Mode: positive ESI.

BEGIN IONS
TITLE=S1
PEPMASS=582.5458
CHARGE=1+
252.269 13 C17H34N+
264.269 100 C18H34N+
265.273 23
266.278 5
282.280 10 C18H36NO+
283.285 3
528.513 7 C36H66NO+ loss of 3 H2O
529.511 4
546.523 10 C36H68NO2+ loss of 2 H2O
547.524 4
564.535 69 C36H70NO3+ loss of H2O
565.537 30
566.541 6
END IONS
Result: Ion C36H72NO4+, likely [M+H]+ of C36H71NO4; structure open. RT = 716 s

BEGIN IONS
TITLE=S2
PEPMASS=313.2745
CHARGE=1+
97.101 4 C7H13+
107.084 5
109.101 7 C8H13+
111.115 9
123.118 6
135.117 5 C10H15+
141.128 30 C9H17O+
142.131 4
147.114 5
151.146 4
165.129 5
167.143 6 C11H19O+
175.148 7
179.145 6
193.159 6
197.153 6 C12H21O2+
235.243 6 C17H31+ loss of C2H6O3
245.227 24 C18H29+ loss of CH8O3
246.231 6
253.254 30 C17H33O+ loss of C2H4O2
254.257 5
263.236 26 C18H31O+ loss of CH6O2
264.243 8
281.247 40 C18H33O2+ loss of CH4O
282.250 5
299.258 100 C18H35O3+ loss of CH2
300.262 25
313.273 6 C19H37O3+ precursor
END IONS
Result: Ion C19H37O3+, likely [M+H]+ of C19H36O3; structure open. RT = 590 s.
Ranked candidates for C19H36O3 [M+H]+: Methyl 10-oxooctadecanoate, CCCCCCCCC(=O)CCCCCCCCC(=O)OC: 44%; none of these: 56%

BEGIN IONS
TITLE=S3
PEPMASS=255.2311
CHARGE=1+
93.069 11 C7H9+
95.084 11
97.102 15 C7H13+
105.068 14
107.087 27 C8H11+
109.102 29 C8H13+
110.101 9
115.076 13 C6H11O2+
121.100 29 C9H13+
123.118 13
125.095 18 C8H13O+
135.118 32 C10H15+
137.134 13
139.112 27 C9H15O+
143.105 13
149.131 39
150.135 10
153.127 26 C10H17O+
163.148 30
167.142 23 C11H19O+ loss of C5H12O
177.166 12
181.159 25 C12H21O+ loss of C4H10O
185.154 8 C11H21O2+ loss of C5H10
195.174 15 C13H23O+ loss of C3H8O
219.211 100 C16H27+ loss of 2 H2O
220.214 21
237.221 37 C16H29O+ loss of H2O
238.230 13
END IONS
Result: Composition C16H31O2+; not identified further. RT = 550 s

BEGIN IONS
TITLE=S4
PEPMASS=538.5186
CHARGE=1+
236.237 5 C16H30N+
252.268 12 C17H34N+
256.265 3
264.269 100 C18H34N+
265.272 20
282.280 11 C18H36NO+
490.493 4
502.497 6 C34H64NO+ loss of 2 H2O
503.502 4
520.508 83 C34H66NO2+ loss of H2O
521.512 25
522.516 7
END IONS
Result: Lipid: Cer 18:1;O2/16:0 (C34H67NO3, [M+H]+). RT = 611 s

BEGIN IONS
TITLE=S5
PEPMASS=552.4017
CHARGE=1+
104.108 9
117.054 17 C5H9O3+
125.001 6 C2H6O4P+
142.024 8
155.012 5
184.074 100 C5H15NO4P+
184.169 33 C11H22NO+
235.178 5
242.286 6 C16H36N+
253.046 7 C8H14O7P+
369.337 4 C23H45O3+
550.449 3
550.630 4
552.401 81 C28H59NO7P+ precursor
END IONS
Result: Fragments are those of a lysophosphatidylcholine. Mass fits LPC 20:0, C28H58NO7P, as [M+H]+. The spectrum gives chain length, not branching or attachment site. RT = 540 s

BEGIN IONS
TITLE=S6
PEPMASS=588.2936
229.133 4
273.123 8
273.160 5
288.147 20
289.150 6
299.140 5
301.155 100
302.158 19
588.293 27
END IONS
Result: Unknown. RT = 657 s

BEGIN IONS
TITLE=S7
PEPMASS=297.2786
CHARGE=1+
97.103 8
107.084 23 C8H11+
109.101 9 C8H13+
111.082 11 C7H11O+
111.117 10 C8H15+
121.100 18 C9H13+
135.116 24
137.132 11 C10H17+
139.111 12 C9H15O+
149.133 26 C11H17+
153.125 13
157.122 9 C9H17O2+
163.147 16 C12H19+
165.165 10
167.145 9
181.158 10 C12H21O+
191.179 15
195.174 23 C13H23O+
199.171 10
205.195 9
209.187 10
223.204 9
247.242 100 C18H31+ loss of CH6O2
248.244 35
265.254 66 C18H33O+ loss of CH4O
266.256 25
267.256 10
297.276 24 C19H37O2+ precursor
END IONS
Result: Composition C19H37O2+; not identified further. RT = 570 s

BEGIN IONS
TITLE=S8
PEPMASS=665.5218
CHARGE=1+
109.101 3
193.197 4
238.251 5
252.270 8 C17H34N+
264.262 6
268.265 4
270.280 4 C17H36NO+
281.262 5
294.280 11 C19H36NO+
298.273 15 C18H36NO2+
299.279 6
312.290 10 C19H38NO2+
313.290 5
488.417 3
506.490 22 C33H64NO2+
507.494 4
524.504 100 C33H66NO3+
525.505 46
526.507 7
527.510 3
663.482 9
663.529 5
665.522 29 C35H74N2O7P+ precursor
END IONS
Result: Ion C35H74N2O7P+, likely [M+H]+ of C35H73N2O7P; structure open. RT = 629 s

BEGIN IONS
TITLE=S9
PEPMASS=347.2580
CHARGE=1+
105.032 8
105.072 4
107.048 7 C7H7O+
117.069 9 C9H9+
119.087 5
131.086 6 C10H11+
133.029 38 C8H5O2+
133.066 13
134.030 5
134.067 4
135.044 5 C8H7O2+
147.079 6
149.058 5
151.039 100 C8H7O3+
152.043 7
161.060 23 C10H9O2+
161.093 4
162.067 6
175.075 17 C11H11O2+
179.073 6
185.097 5 C13H13O+
301.253 6 C21H33O+ loss of CH2O2
311.236 6 C22H31O+ loss of 2 H2O
312.238 7
329.249 29 C22H33O2+ loss of H2O
330.249 18
345.176 6
347.260 61 C22H35O3+ precursor
END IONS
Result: Formula C22H34O3, ion [M+H]+. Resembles Ginkgolic acid (CCCCCCC=CCCCCCCCc1cccc(O)c1C(=O)O) but not peak for peak; possibly an isomer. Chain isomers are possible. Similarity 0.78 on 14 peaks. RT = 629 s

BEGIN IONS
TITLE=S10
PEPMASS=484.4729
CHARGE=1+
95.085 3 C7H11+
109.100 4
200.201 20 C12H26NO+
201.216 3
226.254 5
228.234 8
238.253 7
254.284 9 C17H36N+
256.264 16
266.283 24 C18H36N+
267.290 7
274.271 4
284.294 28 C18H38NO+
285.297 4
302.307 12 C18H40NO2+
466.462 100 C30H60NO2+ loss of H2O
467.466 35
468.468 7
482.532 11
484.473 62 C30H62NO3+ precursor
END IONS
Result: Lipid Cer 30:0;O2 (C30H61NO3, [M+H]+), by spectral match. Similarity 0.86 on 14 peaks. RT = 729 s

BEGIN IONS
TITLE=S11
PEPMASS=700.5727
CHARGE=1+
236.237 3
252.268 15 C17H34N+
264.269 100 C18H34N+
265.273 18
282.281 12 C18H36NO+
502.500 5 C34H64NO+
520.509 26 C34H66NO2+
521.512 8
538.521 5 C34H68NO3+
682.562 31 C40H76NO7+ loss of H2O
683.565 12
684.565 4
END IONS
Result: Level 3: HexCer 18:1;O2/16:0 | C40H77NO8 | [M+H]+. RT = 732 s

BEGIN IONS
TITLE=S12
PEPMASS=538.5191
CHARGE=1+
151.011 5
168.038 14
252.269 14 C17H34N+
253.273 4
256.263 5 C16H34NO+
264.269 100 C18H34N+
265.272 25
266.277 4
282.280 17 C18H36NO+
283.281 4
298.273 3
395.276 11
396.286 4
490.500 4
502.499 8 C34H64NO+ loss of 2 H2O
503.496 7
520.508 53 C34H66NO2+ loss of H2O
521.512 18
END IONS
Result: Level 3: Cer 18:1;O2/16:0 | C34H67NO3 | [M+H]+. RT = 600 s

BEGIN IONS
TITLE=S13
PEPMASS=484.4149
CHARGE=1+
136.109 1
149.126 1
150.128 5 C10H16N+
151.127 1
159.115 1
162.128 4 C11H16N+
163.130 1
176.142 1
180.104 1
182.118 2 C10H16NO2+
183.119 1
196.134 8 C11H18NO2+
197.133 1 C15H17+
208.134 15 C12H18NO2+
209.137 2
222.150 3 C13H20NO2+
223.151 1
276.196 1 C17H26NO2+
313.266 1
383.354 1
384.365 1
438.409 6 C31H52N+ loss of CH2O2
439.419 1
469.391 1
481.527 1
482.396 2
484.415 100 C32H54NO2+ precursor
END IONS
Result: Ion formula probably C32H54NO2+. RT = 568 s

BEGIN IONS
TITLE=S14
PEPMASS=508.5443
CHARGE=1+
137.133 4 C10H17+
256.263 11 C16H34NO+
284.296 12 C18H38NO+
285.304 5
286.306 5
508.545 100 C34H70NO+ precursor
END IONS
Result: Ion C34H70NO+, likely [M+H]+ of C34H69NO; structure open. RT = 716 s.
Ranked candidates for C34H69NO [M+H]+: N-hexadecyloctadecanamide, CCCCCCCCCCCCCCCCCC(=O)NCCCCCCCCCCCCCCCC: 43%; N-octadecylhexadecanamide, CCCCCCCCCCCCCCCCCCNC(=O)CCCCCCCCCCCCCCC: 29%; none of these: 28%

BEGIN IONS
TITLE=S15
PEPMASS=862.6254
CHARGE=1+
109.104 3
236.246 3
252.270 17
253.276 3
256.264 3 C16H34NO+
264.269 100 C18H34N+
265.271 21
282.280 28 C18H36NO+
283.282 8
339.046 5
490.500 6 C33H64NO+
503.510 4
520.508 36 C34H66NO2+
521.511 14
522.510 4
538.518 19 C34H68NO3+
539.521 4
540.520 3
844.608 16
845.610 6
846.625 5
END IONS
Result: Hex2Cer 18:1;O2/16:0, C46H87NO13, [M+H]+ (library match). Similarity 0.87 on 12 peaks. RT = 698 s

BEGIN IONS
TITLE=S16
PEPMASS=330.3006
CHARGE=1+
107.087 6
109.100 4
111.115 3
123.117 4
137.095 3
141.126 9 C9H17O+
149.134 3
151.111 4
161.129 4
175.146 3
179.143 5 C12H19O+
183.139 3
211.168 4
245.226 10 C18H29+ loss of CH11NO3
253.253 9 C17H33O+ loss of C2H7NO2
254.255 3
263.237 13 C18H31O+ loss of CH9NO2
281.248 20 C18H33O2+ loss of CH7NO
282.251 5
299.258 100 C18H35O3+ loss of CH5N
300.261 20
313.273 22 C19H37O3+ loss of NH3
END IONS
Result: Ion C19H40NO3+, likely [M+NH4]+ of C19H36O3; structure open. RT = 590 s.
Ranked candidates for C19H36O3 [M+NH4]+: Methyl 10-oxooctadecanoate, CCCCCCCCC(=O)CCCCCCCCC(=O)OC: 26%; Methyl 12-oxooctadecanoate, CCCCCCC(=O)CCCCCCCCCCC(=O)OC: 5%; Methyl 9-oxooctadecanoate, CCCCCCCCCC(=O)CCCCCCCC(=O)OC: 3%; none of these: 66%

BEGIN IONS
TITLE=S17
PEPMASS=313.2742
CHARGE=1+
95.085 4 C7H11+
105.070 4 C8H9+
107.087 4 C8H11+
109.101 9 C8H13+
111.116 5 C8H15+
121.101 5 C9H13+
123.116 11 C9H15+
133.101 6 C10H13+
137.133 5 C10H17+
141.127 27 C9H17O+
161.134 4
165.127 6 C11H17O+
175.149 7
179.143 9
179.180 6 C13H23+
181.158 6 C12H21O+
193.159 9
207.174 4
235.241 7 C17H31+ loss of C2H6O3
245.225 30 C18H29+ loss of CH8O3
253.252 39 C17H33O+ loss of C2H4O2
254.257 7
263.237 39 C18H31O+ loss of CH6O2
264.241 6
281.247 43 C18H33O2+ loss of CH4O
282.250 7
299.258 100 C18H35O3+ loss of CH2
300.261 21
END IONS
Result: Ion C19H37O3+, likely [M+H]+ of C19H36O3; structure open. RT = 589 s.
Ranked candidates for C19H36O3 [M+H]+: Methyl 10-oxooctadecanoate, CCCCCCCCC(=O)CCCCCCCCC(=O)OC: 44%; none of these: 56%

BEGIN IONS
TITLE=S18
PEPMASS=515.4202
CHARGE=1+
133.052 5
142.938 7
146.059 12 C9H8NO+
148.039 7 C8H6NO2+
148.075 14 C9H10NO+
150.056 4 C8H8NO2+
158.062 7
159.062 4
164.070 11 C9H10NO2+
175.087 65 C10H11N2O+
176.071 100 C10H10NO2+
177.074 14
193.097 26 C10H13N2O2+
194.097 5 C14H12N+
242.252 4
496.474 6
497.410 23 C32H53N2O2+ loss of H2O
498.412 7
499.413 7
512.467 7
513.299 5
513.468 11
515.419 84 C32H55N2O3+ precursor
END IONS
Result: Ion C32H55N2O3+, likely [M+H]+ of C32H54N2O3; structure open. RT = 690 s.
Ranked candidates for C32H54N2O3 [M+H]+: CCCCCCCCCCCCCCCCCCCCCC(=O)NCCc1c[nH]c2ccc(O)c(O)c12 (in silico): 9%; CCCCCCCCCCCCCCCCCCCCCC(=O)NCCc1c[nH]c2cc(O)c(O)cc12 (in silico): 4%; CCCCCCCCCCCCCCCCCCCCCC(=O)NCCC1C(=O)Nc2ccc(O)cc21 (in silico): 3%; CCCCCCCCCCCCCCCCCCCCCC(=O)NCCc1c[nH]c2c(O)cc(O)cc12 (in silico): 3%; none of these: 81%

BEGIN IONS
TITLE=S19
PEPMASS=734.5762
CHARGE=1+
107.086 4
173.132 4
184.071 8
264.269 25 C18H34N+
265.256 7
266.264 4
272.259 5 C16H34NO2+
282.279 34 C18H36NO+
283.284 8
300.292 14 C18H38NO2+
301.303 4
313.280 4
381.312 6
452.279 5
536.500 6 C34H66NO3+
537.479 5
554.512 21 C34H68NO4+
555.513 7
572.524 100 C34H70NO5+
573.526 28
574.528 13
689.442 5
731.531 4
732.524 6
732.596 4
END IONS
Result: Ion C40H80NO10+, likely [M+H]+ of C40H79NO10; structure open. RT = 684 s

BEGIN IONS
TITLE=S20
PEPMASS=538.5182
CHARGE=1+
142.026 8
252.267 10 C17H34N+
253.275 3
256.261 3
264.268 100 C18H34N+
265.272 25
282.277 15 C18H36NO+
434.244 3
490.499 4 C33H64NO+ loss of CH4O2
502.499 6 C34H64NO+ loss of 2 H2O
503.502 5
520.509 57 C34H66NO2+ loss of H2O
521.511 30
522.517 8
535.269 11
536.271 8
END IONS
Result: Fragments are those of a ceramide. Mass fits Cer 18:1;O2/16:0, C34H67NO3, as [M+H]+. RT = 604 s

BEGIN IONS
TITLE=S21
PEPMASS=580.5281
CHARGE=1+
109.101 5 C8H13+
141.131 4
151.113 3
236.235 4
252.269 25 C17H34N+
253.271 6
263.238 6 C18H31O+
264.269 100 C18H34N+
265.272 32
282.280 17 C18H36NO+
283.276 4
532.505 4
533.505 4
544.504 13
545.510 10
562.519 86 C36H68NO3+ loss of H2O
562.587 5
563.521 33
564.526 5
566.539 4
577.451 3
END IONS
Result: Ion C36H70NO4+, likely [M+H]+ of C36H69NO4; structure open. RT = 721 s

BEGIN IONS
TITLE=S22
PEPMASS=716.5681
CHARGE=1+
252.269 22 C17H34N+
253.273 4
264.269 100 C18H34N+
265.272 15
282.279 9 C18H36NO+
506.489 3
518.493 12 C34H64NO2+
536.504 27 C34H66NO3+
537.505 10
698.557 43 C40H76NO8+ loss of H2O
699.560 19
700.562 5
END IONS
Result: Ion C40H78NO9+, likely [M+H]+ of C40H77NO9; structure open. RT = 715 s

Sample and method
Species: Homo sapiens
Mass spectrometer: maXis
Study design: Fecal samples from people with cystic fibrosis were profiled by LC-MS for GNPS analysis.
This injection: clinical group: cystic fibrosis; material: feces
Study: CF Fecal study
